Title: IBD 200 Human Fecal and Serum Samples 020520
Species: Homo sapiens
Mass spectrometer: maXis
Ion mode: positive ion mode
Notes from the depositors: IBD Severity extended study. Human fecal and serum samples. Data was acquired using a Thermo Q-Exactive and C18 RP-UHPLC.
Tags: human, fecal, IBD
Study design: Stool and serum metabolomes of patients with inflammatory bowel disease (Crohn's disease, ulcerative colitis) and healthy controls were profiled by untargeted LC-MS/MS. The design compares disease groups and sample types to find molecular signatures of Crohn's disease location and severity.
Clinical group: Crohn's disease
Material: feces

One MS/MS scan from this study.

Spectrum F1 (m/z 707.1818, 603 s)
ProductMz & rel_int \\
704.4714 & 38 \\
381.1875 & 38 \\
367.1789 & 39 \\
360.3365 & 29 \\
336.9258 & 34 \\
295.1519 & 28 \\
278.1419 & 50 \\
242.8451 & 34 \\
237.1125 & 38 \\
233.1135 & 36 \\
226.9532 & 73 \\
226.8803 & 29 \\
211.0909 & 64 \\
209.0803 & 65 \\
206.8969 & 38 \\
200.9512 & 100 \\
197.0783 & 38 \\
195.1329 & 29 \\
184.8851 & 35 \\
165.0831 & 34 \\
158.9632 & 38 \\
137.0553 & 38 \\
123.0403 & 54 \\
Composition C30H36NaO18+; not identified further. Another ion of the same compound would help confirm this.
